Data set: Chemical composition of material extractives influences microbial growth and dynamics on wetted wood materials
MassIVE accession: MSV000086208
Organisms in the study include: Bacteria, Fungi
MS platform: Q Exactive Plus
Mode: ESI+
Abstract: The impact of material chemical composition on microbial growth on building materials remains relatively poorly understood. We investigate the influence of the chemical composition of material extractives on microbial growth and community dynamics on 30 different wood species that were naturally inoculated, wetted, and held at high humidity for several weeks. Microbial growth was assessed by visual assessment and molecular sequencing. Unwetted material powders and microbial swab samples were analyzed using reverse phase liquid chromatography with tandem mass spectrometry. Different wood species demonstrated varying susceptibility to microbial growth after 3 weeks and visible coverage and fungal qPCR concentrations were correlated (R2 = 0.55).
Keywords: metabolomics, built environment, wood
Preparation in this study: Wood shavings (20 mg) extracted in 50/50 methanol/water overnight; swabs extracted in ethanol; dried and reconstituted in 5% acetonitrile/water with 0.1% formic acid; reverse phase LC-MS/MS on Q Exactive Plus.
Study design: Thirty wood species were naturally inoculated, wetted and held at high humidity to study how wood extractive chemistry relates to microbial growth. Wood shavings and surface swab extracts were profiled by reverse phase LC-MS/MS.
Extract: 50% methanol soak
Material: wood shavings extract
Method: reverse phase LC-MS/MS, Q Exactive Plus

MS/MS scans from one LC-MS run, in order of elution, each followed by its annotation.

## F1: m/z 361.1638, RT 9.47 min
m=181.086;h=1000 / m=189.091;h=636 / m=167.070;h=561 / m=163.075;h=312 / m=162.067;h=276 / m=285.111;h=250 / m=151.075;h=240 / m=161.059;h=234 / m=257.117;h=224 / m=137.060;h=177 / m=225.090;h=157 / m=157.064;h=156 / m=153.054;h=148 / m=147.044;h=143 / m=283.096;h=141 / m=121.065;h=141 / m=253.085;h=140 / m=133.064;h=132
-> The ion is C20H25O6+.
Peak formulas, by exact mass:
- 121.065 C8H9O+
- 133.064 C9H9O+
- 137.060 C8H9O2+
- 147.044 C9H7O2+
- 151.075 C9H11O2+
- 153.054 C8H9O3+
- 157.064 C11H9O+
- 161.059 C10H9O2+
- 163.075 C10H11O2+
- 167.070 C9H11O3+
- 181.086 C10H13O3+
- 189.091 C12H13O2+
- 225.090 C15H13O2+
- 257.117 C16H17O3+
- 283.096 C17H15O4+ loss of C3H10O2
- 285.111 C17H17O4+ loss of C3H8O2

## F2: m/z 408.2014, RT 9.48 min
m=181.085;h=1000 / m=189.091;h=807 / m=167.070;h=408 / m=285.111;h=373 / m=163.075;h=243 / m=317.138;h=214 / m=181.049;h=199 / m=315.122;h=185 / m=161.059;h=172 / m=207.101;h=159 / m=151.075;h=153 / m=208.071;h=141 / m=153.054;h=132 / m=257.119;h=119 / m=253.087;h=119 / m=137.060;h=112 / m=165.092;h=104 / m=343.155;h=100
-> Likely formula C21H26O7 ([M+NH4]+, ion C21H30NO7+).
Peak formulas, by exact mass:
- 137.060 C8H9O2+
- 151.075 C9H11O2+
- 153.054 C8H9O3+
- 161.059 C10H9O2+
- 163.075 C10H11O2+
- 165.092 C10H13O2+
- 167.070 C9H11O3+
- 181.049 C9H9O4+
- 181.085 C10H13O3+
- 189.091 C12H13O2+
- 207.101 C12H15O3+
- 257.119 C16H17O3+
- 315.122 C18H19O5+ loss of C3H11NO2
- 317.138 C18H21O5+ loss of C3H9NO2
- 343.155 C20H23O5+ loss of CH7NO2

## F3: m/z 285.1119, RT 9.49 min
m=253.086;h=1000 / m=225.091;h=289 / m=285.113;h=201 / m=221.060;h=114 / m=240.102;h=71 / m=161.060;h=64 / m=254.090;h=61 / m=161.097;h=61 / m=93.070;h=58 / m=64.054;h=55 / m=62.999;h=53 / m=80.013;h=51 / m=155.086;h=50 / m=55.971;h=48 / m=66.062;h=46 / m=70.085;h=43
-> The ion is C17H17O4+.
Peak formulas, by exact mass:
- 93.070 C7H9+
- 155.086 C12H11+
- 161.060 C10H9O2+
- 161.097 C11H13O+
- 221.060 C15H9O2+ loss of C2H8O2
- 225.091 C15H13O2+ loss of C2H4O2
- 253.086 C16H13O3+ loss of CH4O
- 285.113 C17H17O4+ precursor

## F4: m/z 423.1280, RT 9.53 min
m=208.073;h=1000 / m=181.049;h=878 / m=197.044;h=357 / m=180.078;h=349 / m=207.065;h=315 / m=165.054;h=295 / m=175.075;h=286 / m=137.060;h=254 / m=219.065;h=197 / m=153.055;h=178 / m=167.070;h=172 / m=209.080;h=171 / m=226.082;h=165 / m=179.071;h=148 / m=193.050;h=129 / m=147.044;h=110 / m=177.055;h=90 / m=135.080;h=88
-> Likely formula C20H22O10 ([M+H]+, ion C20H23O10+).
Structure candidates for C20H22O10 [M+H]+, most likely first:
- 47% COc1cc(C(=O)C(CO)Oc2c(OC)cc(C(=O)O)cc2OC)cc(OC)c1O
- 53% something else
Peak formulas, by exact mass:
- 135.080 C9H11O+
- 137.060 C8H9O2+
- 147.044 C9H7O2+
- 153.055 C8H9O3+
- 165.054 C9H9O3+
- 167.070 C9H11O3+
- 175.075 C11H11O2+
- 177.055 C10H9O3+
- 179.071 C10H11O3+
- 181.049 C9H9O4+
- 193.050 C10H9O4+
- 197.044 C9H9O5+
- 207.065 C11H11O4+
- 209.080 C11H13O4+
- 219.065 C12H11O4+

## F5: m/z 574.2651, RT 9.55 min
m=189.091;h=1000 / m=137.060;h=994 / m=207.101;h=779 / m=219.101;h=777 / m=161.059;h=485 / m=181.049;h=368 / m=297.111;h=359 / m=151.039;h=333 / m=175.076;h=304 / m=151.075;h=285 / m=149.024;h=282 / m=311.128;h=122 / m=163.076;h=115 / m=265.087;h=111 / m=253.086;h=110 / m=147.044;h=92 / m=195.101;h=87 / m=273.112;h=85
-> Likely formula C30H36O10 ([M+NH4]+, ion C30H40NO10+).
Structure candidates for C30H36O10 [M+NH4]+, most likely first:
- 19% COc1cc(C(O)C(CO)Oc2ccc(C3Oc4c(OC)cc(CCCO)cc4C3CO)cc2OC)ccc1O
- 81% something else
Peak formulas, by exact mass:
- 137.060 C8H9O2+
- 147.044 C9H7O2+
- 149.024 C8H5O3+
- 151.039 C8H7O3+
- 151.075 C9H11O2+
- 161.059 C10H9O2+
- 163.076 C10H11O2+
- 175.076 C11H11O2+
- 181.049 C9H9O4+
- 189.091 C12H13O2+
- 195.101 C11H15O3+
- 207.101 C12H15O3+
- 219.101 C13H15O3+
- 253.086 C16H13O3+
- 265.087 C17H13O3+
- 273.112 C16H17O4+
- 297.111 C18H17O4+
- 311.128 C19H19O4+

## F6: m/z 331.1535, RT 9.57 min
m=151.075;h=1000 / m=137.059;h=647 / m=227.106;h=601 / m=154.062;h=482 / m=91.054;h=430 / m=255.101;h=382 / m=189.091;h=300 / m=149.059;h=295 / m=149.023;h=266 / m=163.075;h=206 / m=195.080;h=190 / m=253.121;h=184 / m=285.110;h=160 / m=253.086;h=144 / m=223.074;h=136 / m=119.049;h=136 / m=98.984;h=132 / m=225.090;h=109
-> Likely formula C19H22O5 ([M+H]+, ion C19H23O5+).
Peak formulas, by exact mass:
- 91.054 C7H7+
- 119.049 C8H7O+
- 137.059 C8H9O2+
- 149.023 C8H5O3+
- 149.059 C9H9O2+
- 151.075 C9H11O2+
- 163.075 C10H11O2+
- 189.091 C12H13O2+
- 195.080 C14H11O+
- 225.090 C15H13O2+
- 227.106 C15H15O2+
- 253.086 C16H13O3+ loss of C3H10O2
- 253.121 C17H17O2+ loss of C2H6O3
- 255.101 C16H15O3+ loss of C3H8O2
- 285.110 C17H17O4+ loss of C2H6O

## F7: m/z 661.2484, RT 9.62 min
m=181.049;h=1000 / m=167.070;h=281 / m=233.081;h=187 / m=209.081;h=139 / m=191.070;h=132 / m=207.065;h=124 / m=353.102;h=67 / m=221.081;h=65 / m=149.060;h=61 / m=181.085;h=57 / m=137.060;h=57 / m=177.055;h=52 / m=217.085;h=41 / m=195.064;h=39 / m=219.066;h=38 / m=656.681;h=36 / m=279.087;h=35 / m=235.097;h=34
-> The ion is C33H41O14+. Class: Furanoid lignans.
Peak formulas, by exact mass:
- 137.060 C8H9O2+
- 149.060 C9H9O2+
- 167.070 C9H11O3+
- 177.055 C10H9O3+
- 181.049 C9H9O4+
- 181.085 C10H13O3+
- 191.070 C11H11O3+
- 207.065 C11H11O4+
- 209.081 C11H13O4+
- 217.085 C13H13O3+
- 221.081 C12H13O4+
- 233.081 C13H13O4+
- 353.102 C20H17O6+

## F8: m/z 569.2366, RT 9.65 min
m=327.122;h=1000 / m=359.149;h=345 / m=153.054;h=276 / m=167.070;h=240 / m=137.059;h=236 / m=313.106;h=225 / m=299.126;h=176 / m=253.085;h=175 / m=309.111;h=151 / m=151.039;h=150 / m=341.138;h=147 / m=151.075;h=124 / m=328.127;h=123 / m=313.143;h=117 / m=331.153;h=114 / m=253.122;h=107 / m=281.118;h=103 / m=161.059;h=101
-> The ion is C31H37O10+.
Peak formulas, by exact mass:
- 137.059 C8H9O2+
- 151.039 C8H7O3+
- 151.075 C9H11O2+
- 153.054 C8H9O3+
- 161.059 C10H9O2+
- 167.070 C9H11O3+
- 253.085 C16H13O3+
- 253.122 C17H17O2+
- 281.118 C18H17O3+
- 299.126 C18H19O4+
- 309.111 C19H17O4+
- 313.106 C18H17O5+
- 313.143 C19H21O4+
- 327.122 C19H19O5+
- 331.153 C19H23O5+
- 341.138 C20H21O5+
- 359.149 C20H23O6+

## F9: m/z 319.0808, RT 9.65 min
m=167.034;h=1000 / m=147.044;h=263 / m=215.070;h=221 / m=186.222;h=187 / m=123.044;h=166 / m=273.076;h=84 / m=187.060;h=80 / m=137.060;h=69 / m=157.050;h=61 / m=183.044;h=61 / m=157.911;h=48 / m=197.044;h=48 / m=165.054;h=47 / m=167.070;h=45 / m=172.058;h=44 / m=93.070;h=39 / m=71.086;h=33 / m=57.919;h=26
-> Likely formula C16H14O7 ([M+H]+, ion C16H15O7+). Class: Flavonoids.
Structure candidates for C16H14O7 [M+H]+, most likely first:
- 20% O=Cc1c(O)cc(O)c2c1OC(c1ccc(O)c(O)c1)C(O)C2
- 18% O=Cc1c(O)cc2c(c1O)CC(O)C(c1ccc(O)c(O)c1)O2
- 6% Oc1ccc(C2Oc3cc4c(c(O)c3CC2O)OCO4)cc1O (in silico)
- 56% something else
Peak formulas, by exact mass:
- 123.044 C7H7O2+
- 137.060 C8H9O2+
- 147.044 C9H7O2+
- 157.050 C7H9O4+
- 165.054 C9H9O3+
- 167.034 C8H7O4+
- 167.070 C9H11O3+
- 183.044 C12H7O2+
- 187.060 C8H11O5+
- 197.044 C9H9O5+
- 215.070 C13H11O3+
- 273.076 C15H13O5+ loss of CH2O2

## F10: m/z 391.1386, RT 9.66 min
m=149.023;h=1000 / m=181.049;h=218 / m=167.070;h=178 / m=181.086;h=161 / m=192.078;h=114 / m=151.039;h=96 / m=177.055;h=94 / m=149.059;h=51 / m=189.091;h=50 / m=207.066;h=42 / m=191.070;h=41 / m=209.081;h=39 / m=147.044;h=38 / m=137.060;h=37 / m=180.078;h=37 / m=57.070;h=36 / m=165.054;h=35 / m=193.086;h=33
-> Likely formula C20H22O8 ([M+H]+, ion C20H23O8+).
Peak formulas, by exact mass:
- 149.023 C8H5O3+
- 149.059 C9H9O2+
- 151.039 C8H7O3+
- 167.070 C9H11O3+
- 177.055 C10H9O3+
- 181.049 C9H9O4+
- 181.086 C10H13O3+
- 189.091 C12H13O2+
- 191.070 C11H11O3+
- 207.066 C11H11O4+

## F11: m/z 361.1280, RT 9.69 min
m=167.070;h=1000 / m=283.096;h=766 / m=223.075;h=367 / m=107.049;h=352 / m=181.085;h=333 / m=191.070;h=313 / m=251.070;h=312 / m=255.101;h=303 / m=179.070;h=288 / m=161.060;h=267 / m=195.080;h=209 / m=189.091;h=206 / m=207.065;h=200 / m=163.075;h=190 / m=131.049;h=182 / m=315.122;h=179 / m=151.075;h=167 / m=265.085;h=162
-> Likely formula C19H20O7 ([M+H]+, ion C19H21O7+).
Peak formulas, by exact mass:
- 107.049 C7H7O+
- 131.049 C9H7O+
- 151.075 C9H11O2+
- 161.060 C10H9O2+
- 163.075 C10H11O2+
- 167.070 C9H11O3+
- 179.070 C10H11O3+
- 181.085 C10H13O3+
- 189.091 C12H13O2+
- 191.070 C11H11O3+
- 195.080 C14H11O+
- 207.065 C11H11O4+
- 223.075 C15H11O2+
- 251.070 C16H11O3+
- 255.101 C16H15O3+
- 265.085 C17H13O3+ loss of C2H8O4
- 283.096 C17H15O4+ loss of C2H6O3
- 315.122 C18H19O5+ loss of CH2O2

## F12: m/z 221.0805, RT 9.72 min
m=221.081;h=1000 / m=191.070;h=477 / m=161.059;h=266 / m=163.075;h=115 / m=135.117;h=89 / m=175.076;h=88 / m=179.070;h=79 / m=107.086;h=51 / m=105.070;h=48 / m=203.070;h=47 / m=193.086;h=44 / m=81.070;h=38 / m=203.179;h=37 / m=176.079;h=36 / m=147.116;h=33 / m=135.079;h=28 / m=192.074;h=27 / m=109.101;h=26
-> The ion is C12H13O4+.
Peak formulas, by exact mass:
- 81.070 C6H9+
- 105.070 C8H9+
- 107.086 C8H11+
- 135.079 C9H11O+ loss of C3H2O3
- 161.059 C10H9O2+ loss of C2H4O2
- 163.075 C10H11O2+ loss of C2H2O2
- 175.076 C11H11O2+ loss of CH2O2
- 179.070 C10H11O3+ loss of C2H2O
- 191.070 C11H11O3+ loss of CH2O
- 193.086 C11H13O3+ loss of CO
- 203.070 C12H11O3+ loss of H2O
- 221.081 C12H13O4+ precursor

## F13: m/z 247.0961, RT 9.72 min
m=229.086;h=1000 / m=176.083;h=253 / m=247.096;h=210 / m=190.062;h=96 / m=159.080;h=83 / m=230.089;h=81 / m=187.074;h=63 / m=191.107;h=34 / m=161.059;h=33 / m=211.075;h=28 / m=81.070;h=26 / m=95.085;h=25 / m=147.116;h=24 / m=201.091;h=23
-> Likely formula C14H14O4 ([M+H]+, ion C14H15O4+). Class: Naphthalenes.
Structure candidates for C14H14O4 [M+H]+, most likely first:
- 32% Torachrysone, COc1cc(O)c2c(O)c(C(C)=O)c(C)cc2c1
- 5% 3-demethoxylfusarnaphthoquinone B, Cc1cc2c(C)c(O)c3c(c2o1)C(O)CCC3=O
- 4% 1-(1,8-dihydroxy-5-methoxy-3-methylnaphthalen-2-yl)ethanone, COc1ccc(O)c2c(O)c(C(C)=O)c(C)cc12
- 59% something else
Peak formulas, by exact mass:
- 159.080 C11H11O+ loss of C3H4O3
- 187.074 C12H11O2+ loss of C2H4O2
- 229.086 C14H13O3+ loss of H2O
- 247.096 C14H15O4+ precursor

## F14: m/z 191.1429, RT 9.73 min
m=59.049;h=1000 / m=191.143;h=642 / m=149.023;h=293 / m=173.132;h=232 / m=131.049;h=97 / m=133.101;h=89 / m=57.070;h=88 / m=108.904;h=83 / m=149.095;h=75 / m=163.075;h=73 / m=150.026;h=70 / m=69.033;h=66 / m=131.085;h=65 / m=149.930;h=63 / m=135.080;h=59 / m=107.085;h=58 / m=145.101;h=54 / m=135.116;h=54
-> The ion is C13H19O+.
Peak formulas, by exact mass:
- 57.070 C4H9+
- 59.049 C3H7O+
- 69.033 C4H5O+
- 107.085 C8H11+ loss of C5H8O
- 131.085 C10H11+ loss of C3H8O
- 133.101 C10H13+ loss of C3H6O
- 135.080 C9H11O+ loss of C4H8
- 135.116 C10H15+ loss of C3H4O
- 145.101 C11H13+ loss of C2H6O
- 149.095 C10H13O+ loss of C3H6
- 173.132 C13H17+ loss of H2O
- 191.143 C13H19O+ precursor

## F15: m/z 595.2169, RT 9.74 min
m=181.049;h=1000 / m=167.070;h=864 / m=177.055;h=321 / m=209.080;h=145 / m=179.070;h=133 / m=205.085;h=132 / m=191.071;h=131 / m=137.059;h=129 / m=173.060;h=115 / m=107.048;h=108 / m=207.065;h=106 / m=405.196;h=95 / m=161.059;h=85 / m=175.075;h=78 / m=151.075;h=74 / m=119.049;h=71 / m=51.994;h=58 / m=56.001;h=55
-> The ion is C32H35O11+.
Peak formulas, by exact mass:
- 107.048 C7H7O+
- 119.049 C8H7O+
- 137.059 C8H9O2+
- 151.075 C9H11O2+
- 161.059 C10H9O2+
- 167.070 C9H11O3+
- 173.060 C11H9O2+
- 175.075 C11H11O2+
- 177.055 C10H9O3+
- 179.070 C10H11O3+
- 181.049 C9H9O4+
- 191.071 C11H11O3+
- 205.085 C12H13O3+
- 207.065 C11H11O4+
- 209.080 C11H13O4+

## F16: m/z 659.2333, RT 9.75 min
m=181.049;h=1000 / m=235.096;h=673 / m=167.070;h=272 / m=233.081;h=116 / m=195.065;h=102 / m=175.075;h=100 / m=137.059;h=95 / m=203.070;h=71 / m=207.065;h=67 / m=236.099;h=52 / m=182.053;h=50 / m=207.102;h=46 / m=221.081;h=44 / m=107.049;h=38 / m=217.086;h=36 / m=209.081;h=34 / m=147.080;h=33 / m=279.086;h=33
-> The ion is C33H39O14+. Class: Furanoid lignans.
Peak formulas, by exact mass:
- 137.059 C8H9O2+
- 167.070 C9H11O3+
- 175.075 C11H11O2+
- 181.049 C9H9O4+
- 195.065 C10H11O4+
- 203.070 C12H11O3+
- 207.065 C11H11O4+
- 207.102 C12H15O3+
- 221.081 C12H13O4+
- 233.081 C13H13O4+
- 235.096 C13H15O4+

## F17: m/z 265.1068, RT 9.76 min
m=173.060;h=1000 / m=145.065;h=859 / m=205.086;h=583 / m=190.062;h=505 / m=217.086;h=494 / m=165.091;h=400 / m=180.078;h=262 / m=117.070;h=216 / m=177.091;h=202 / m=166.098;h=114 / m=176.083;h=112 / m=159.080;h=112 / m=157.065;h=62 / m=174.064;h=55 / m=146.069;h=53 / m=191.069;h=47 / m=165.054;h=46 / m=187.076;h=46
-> The ion is C14H17O5+.
Peak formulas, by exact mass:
- 117.070 C9H9+
- 145.065 C10H9O+
- 157.065 C11H9O+
- 159.080 C11H11O+
- 165.054 C9H9O3+
- 165.091 C10H13O2+
- 173.060 C11H9O2+ loss of C3H8O3
- 177.091 C11H13O2+ loss of C3H4O3
- 187.076 C12H11O2+ loss of C2H6O3
- 191.069 C11H11O3+ loss of C3H6O2
- 205.086 C12H13O3+ loss of C2H4O2
- 217.086 C13H13O3+ loss of CH4O2

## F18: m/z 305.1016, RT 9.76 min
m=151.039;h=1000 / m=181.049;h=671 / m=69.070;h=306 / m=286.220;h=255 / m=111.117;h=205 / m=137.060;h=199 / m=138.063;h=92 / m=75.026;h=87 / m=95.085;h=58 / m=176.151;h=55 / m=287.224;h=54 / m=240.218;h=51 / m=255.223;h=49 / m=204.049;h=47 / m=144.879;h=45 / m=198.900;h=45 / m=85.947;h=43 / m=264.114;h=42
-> Likely formula C16H16O6 ([M+H]+, ion C16H17O6+).
Peak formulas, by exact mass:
- 69.070 C5H9+
- 95.085 C7H11+
- 137.060 C8H9O2+
- 151.039 C8H7O3+
- 181.049 C9H9O4+

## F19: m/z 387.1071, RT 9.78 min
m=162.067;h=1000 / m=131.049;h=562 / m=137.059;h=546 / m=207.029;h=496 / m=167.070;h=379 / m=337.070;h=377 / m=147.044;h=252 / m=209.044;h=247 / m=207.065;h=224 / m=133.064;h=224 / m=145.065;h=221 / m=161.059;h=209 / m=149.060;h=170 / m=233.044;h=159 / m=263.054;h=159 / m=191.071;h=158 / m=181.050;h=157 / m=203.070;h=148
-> The ion is C20H19O8+. Class: Coumarinolignans.
Peak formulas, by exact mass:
- 131.049 C9H7O+
- 133.064 C9H9O+
- 137.059 C8H9O2+
- 145.065 C10H9O+
- 147.044 C9H7O2+
- 149.060 C9H9O2+
- 161.059 C10H9O2+
- 167.070 C9H11O3+
- 181.050 C9H9O4+
- 191.071 C11H11O3+
- 203.070 C12H11O3+
- 207.029 C10H7O5+
- 207.065 C11H11O4+
- 209.044 C10H9O5+
- 233.044 C12H9O5+
- 263.054 C13H11O6+
- 337.070 C19H13O6+ loss of CH6O2

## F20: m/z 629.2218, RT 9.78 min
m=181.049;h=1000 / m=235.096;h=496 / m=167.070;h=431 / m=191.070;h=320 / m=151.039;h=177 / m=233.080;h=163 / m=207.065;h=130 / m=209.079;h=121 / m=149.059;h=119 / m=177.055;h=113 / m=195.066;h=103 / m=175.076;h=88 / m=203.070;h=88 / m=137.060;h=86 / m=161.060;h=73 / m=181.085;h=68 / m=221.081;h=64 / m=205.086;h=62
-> Level 3: related to the [M+H]+ ion of HDPP-syringaresinol, COc1cc(C(=O)C(CO)Oc2c(OC)cc(C3OCC4C(c5cc(OC)c(O)c(OC)c5)OCC34)cc2OC)cc(OC)c1O, with -CH2 (-14.0157 Da). Likely C32H36O13, observed as [M+H]+. The link is tentative.
Peak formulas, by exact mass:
- 137.060 C8H9O2+
- 149.059 C9H9O2+
- 151.039 C8H7O3+
- 161.060 C10H9O2+
- 167.070 C9H11O3+
- 175.076 C11H11O2+
- 177.055 C10H9O3+
- 181.049 C9H9O4+
- 191.070 C11H11O3+
- 195.066 C10H11O4+
- 203.070 C12H11O3+
- 205.086 C12H13O3+
- 207.065 C11H11O4+
- 209.079 C11H13O4+
- 221.081 C12H13O4+
- 233.080 C13H13O4+
- 235.096 C13H15O4+

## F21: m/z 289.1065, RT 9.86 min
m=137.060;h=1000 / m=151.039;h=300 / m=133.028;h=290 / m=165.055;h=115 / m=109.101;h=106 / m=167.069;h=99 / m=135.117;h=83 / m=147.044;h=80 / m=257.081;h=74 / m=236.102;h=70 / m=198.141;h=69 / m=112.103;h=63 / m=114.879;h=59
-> Likely formula C16H16O5 ([M+H]+, ion C16H17O5+). Class: Stilbenes.
Structure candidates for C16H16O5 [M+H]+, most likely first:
- 23% 1,2-bis(4-hydroxy-3-methoxyphenyl)ethanone, COc1cc(CC(=O)c2ccc(O)c(OC)c2)ccc1O
- 3% COc1ccc(C(=O)Cc2ccc(O)c(OC)c2)c(O)c1
- 74% something else
Peak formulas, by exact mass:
- 109.101 C8H13+
- 133.028 C8H5O2+
- 137.060 C8H9O2+
- 147.044 C9H7O2+
- 151.039 C8H7O3+
- 165.055 C9H9O3+
- 167.069 C9H11O3+
- 257.081 C15H13O4+ loss of CH4O

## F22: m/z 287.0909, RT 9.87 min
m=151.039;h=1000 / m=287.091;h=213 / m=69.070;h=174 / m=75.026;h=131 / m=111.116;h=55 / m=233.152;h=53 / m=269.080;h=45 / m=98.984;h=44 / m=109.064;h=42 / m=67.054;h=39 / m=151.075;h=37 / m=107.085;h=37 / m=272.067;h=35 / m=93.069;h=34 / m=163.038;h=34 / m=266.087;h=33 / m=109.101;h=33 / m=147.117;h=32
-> The ion is C16H15O5+.
Peak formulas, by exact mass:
- 69.070 C5H9+
- 109.064 C7H9O+
- 151.039 C8H7O3+
- 269.080 C16H13O4+ loss of H2O
- 287.091 C16H15O5+ precursor

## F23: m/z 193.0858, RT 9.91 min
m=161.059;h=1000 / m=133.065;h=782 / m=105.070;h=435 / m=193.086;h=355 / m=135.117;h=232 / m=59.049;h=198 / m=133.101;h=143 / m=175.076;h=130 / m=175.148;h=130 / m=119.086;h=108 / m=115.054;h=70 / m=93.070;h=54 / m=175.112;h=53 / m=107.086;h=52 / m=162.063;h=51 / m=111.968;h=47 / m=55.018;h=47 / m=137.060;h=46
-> The ion is C11H13O3+. Class: Phenols.
Peak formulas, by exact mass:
- 55.018 C3H3O+
- 59.049 C3H7O+
- 93.070 C7H9+
- 105.070 C8H9+ loss of C3H4O3
- 107.086 C8H11+ loss of C3H2O3
- 115.054 C9H7+ loss of C2H6O3
- 119.086 C9H11+ loss of C2H2O3
- 133.065 C9H9O+ loss of C2H4O2
- 137.060 C8H9O2+ loss of C3H4O
- 161.059 C10H9O2+ loss of CH4O
- 175.076 C11H11O2+ loss of H2O
- 193.086 C11H13O3+ precursor

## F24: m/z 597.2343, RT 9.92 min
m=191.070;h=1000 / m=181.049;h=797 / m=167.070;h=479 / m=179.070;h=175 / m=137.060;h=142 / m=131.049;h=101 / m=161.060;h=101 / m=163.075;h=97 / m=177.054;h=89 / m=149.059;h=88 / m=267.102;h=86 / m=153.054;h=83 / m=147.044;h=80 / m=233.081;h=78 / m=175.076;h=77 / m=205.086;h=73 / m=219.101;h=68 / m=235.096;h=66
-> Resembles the [M+H]+ spectrum of HDPP-syringaresinol (COc1cc(C(=O)C(CO)Oc2c(OC)cc(C3OCC4C(c5cc(OC)c(O)c(OC)c5)OCC34)cc2OC)cc(OC)c1O, m/z 643.2385); the precursor differs by -CH2O2. That gives C32H36O11 ([M+H]+). The scaffold is a hypothesis.
Peak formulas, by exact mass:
- 131.049 C9H7O+
- 137.060 C8H9O2+
- 149.059 C9H9O2+
- 153.054 C8H9O3+
- 161.060 C10H9O2+
- 163.075 C10H11O2+
- 167.070 C9H11O3+
- 175.076 C11H11O2+
- 179.070 C10H11O3+
- 181.049 C9H9O4+
- 191.070 C11H11O3+
- 205.086 C12H13O3+
- 219.101 C13H15O3+
- 233.081 C13H13O4+
- 235.096 C13H15O4+
- 267.102 C17H15O3+

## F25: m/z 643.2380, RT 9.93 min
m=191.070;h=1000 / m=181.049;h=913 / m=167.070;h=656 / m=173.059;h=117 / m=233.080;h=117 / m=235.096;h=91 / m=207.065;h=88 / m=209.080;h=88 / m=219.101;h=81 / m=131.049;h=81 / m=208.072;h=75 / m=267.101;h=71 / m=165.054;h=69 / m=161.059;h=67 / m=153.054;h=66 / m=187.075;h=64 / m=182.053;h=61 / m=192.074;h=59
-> Level 2: HDPP-syringaresinol | C33H38O13 | [M+H]+ | COc1cc(C(=O)C(CO)Oc2c(OC)cc(C3OCC4C(c5cc(OC)c(O)c(OC)c5)OCC34)cc2OC)cc(OC)c1O.
Peak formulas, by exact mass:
- 131.049 C9H7O+
- 153.054 C8H9O3+ from *c1cc(OC)c(O)c(OC)c1
- 161.059 C10H9O2+
- 165.054 C9H9O3+
- 167.070 C9H11O3+
- 173.059 C11H9O2+
- 181.049 C9H9O4+ from *C(=O)c1cc(OC)c(O)c(OC)c1
- 187.075 C12H11O2+
- 191.070 C11H11O3+
- 207.065 C11H11O4+
- 209.080 C11H13O4+
- 219.101 C13H15O3+
- 233.080 C13H13O4+
- 235.096 C13H15O4+
- 267.101 C17H15O3+

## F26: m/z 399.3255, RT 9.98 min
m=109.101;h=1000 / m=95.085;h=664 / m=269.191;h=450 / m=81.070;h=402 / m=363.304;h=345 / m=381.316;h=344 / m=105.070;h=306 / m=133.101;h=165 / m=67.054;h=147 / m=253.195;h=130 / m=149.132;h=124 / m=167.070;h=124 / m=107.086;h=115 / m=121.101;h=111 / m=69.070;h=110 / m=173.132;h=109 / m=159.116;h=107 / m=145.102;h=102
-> Likely formula C27H42O2 ([M+H]+, ion C27H43O2+). Class: Steroids and steroid derivatives.
Structure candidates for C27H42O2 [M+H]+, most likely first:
- 7% CC(C)=CCCC(C)C1CCC2C3=CC=C4CC(O)CC(O)C4(C)C3CCC21C
- 6% CC(C)=CC=CC(C)C1CCC2C3C(O)C=C4CC(O)CCC4(C)C3CCC12C
- 87% something else
Peak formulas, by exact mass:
- 67.054 C5H7+
- 69.070 C5H9+
- 81.070 C6H9+
- 95.085 C7H11+
- 105.070 C8H9+
- 107.086 C8H11+
- 109.101 C8H13+
- 121.101 C9H13+
- 133.101 C10H13+
- 145.102 C11H13+
- 149.132 C11H17+
- 159.116 C12H15+
- 173.132 C13H17+
- 253.195 C19H25+
- 269.191 C19H25O+
- 363.304 C27H39+ loss of 2 H2O
- 381.316 C27H41O+ loss of H2O

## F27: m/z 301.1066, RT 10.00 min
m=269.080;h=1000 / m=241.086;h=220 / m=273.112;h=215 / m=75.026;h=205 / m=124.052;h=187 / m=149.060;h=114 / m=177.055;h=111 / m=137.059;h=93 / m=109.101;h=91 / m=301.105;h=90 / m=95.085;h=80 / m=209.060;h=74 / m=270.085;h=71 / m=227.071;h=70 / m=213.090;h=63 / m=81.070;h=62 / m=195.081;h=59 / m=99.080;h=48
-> The ion is C17H17O5+.
Peak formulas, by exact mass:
- 81.070 C6H9+
- 95.085 C7H11+
- 99.080 C6H11O+
- 137.059 C8H9O2+
- 149.060 C9H9O2+
- 177.055 C10H9O3+
- 195.081 C14H11O+
- 209.060 C14H9O2+ loss of C3H8O3
- 213.090 C14H13O2+ loss of C3H4O3
- 227.071 C14H11O3+ loss of C3H6O2
- 241.086 C15H13O3+ loss of C2H4O2
- 269.080 C16H13O4+ loss of CH4O
- 273.112 C16H17O4+ loss of CO
- 301.105 C17H17O5+ precursor

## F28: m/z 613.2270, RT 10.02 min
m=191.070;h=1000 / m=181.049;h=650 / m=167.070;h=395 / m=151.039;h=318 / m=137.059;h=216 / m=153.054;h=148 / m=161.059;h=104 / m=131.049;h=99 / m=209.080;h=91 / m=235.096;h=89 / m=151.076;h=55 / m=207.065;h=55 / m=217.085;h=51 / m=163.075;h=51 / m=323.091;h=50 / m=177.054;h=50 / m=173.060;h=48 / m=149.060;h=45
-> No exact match. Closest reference: HDPP-syringaresinol, COc1cc(C(=O)C(CO)Oc2c(OC)cc(C3OCC4C(c5cc(OC)c(O)c(OC)c5)OCC34)cc2OC)cc(OC)c1O ([M+H]+ 643.2385), shifted by -30.0106 (-CH2O). Formula C32H36O12, [M+H]+. Treat the relationship as a lead only.
Peak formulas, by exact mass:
- 131.049 C9H7O+
- 137.059 C8H9O2+
- 149.060 C9H9O2+
- 151.039 C8H7O3+
- 153.054 C8H9O3+
- 161.059 C10H9O2+
- 163.075 C10H11O2+
- 167.070 C9H11O3+
- 173.060 C11H9O2+
- 177.054 C10H9O3+
- 181.049 C9H9O4+
- 191.070 C11H11O3+
- 207.065 C11H11O4+
- 209.080 C11H13O4+
- 217.085 C13H13O3+
- 235.096 C13H15O4+

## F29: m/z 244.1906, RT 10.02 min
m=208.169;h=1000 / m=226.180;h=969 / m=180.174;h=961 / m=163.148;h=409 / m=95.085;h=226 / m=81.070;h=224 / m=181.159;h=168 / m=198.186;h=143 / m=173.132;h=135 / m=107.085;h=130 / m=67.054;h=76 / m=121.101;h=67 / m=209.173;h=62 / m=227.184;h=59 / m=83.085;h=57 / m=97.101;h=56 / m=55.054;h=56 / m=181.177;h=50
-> Likely formula C13H25NO3 ([M+H]+, ion C13H26NO3+). Class: Fatty Acyls.
Structure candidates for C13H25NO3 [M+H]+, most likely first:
- 21% 13-amino-13-oxotridecanoic acid, NC(=O)CCCCCCCCCCCC(=O)O (in silico)
- 79% something else
Peak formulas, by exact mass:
- 55.054 C4H7+
- 67.054 C5H7+
- 81.070 C6H9+
- 83.085 C6H11+
- 95.085 C7H11+
- 97.101 C7H13+
- 107.085 C8H11+
- 121.101 C9H13+
- 163.148 C12H19+ loss of CH7NO3
- 173.132 C13H17+ loss of H9NO3
- 180.174 C12H22N+ loss of CH2O2 + H2O
- 181.159 C12H21O+ loss of CH5NO2
- 198.186 C12H24NO+ loss of CH2O2
- 208.169 C13H22NO+ loss of 2 H2O
- 226.180 C13H24NO2+ loss of H2O
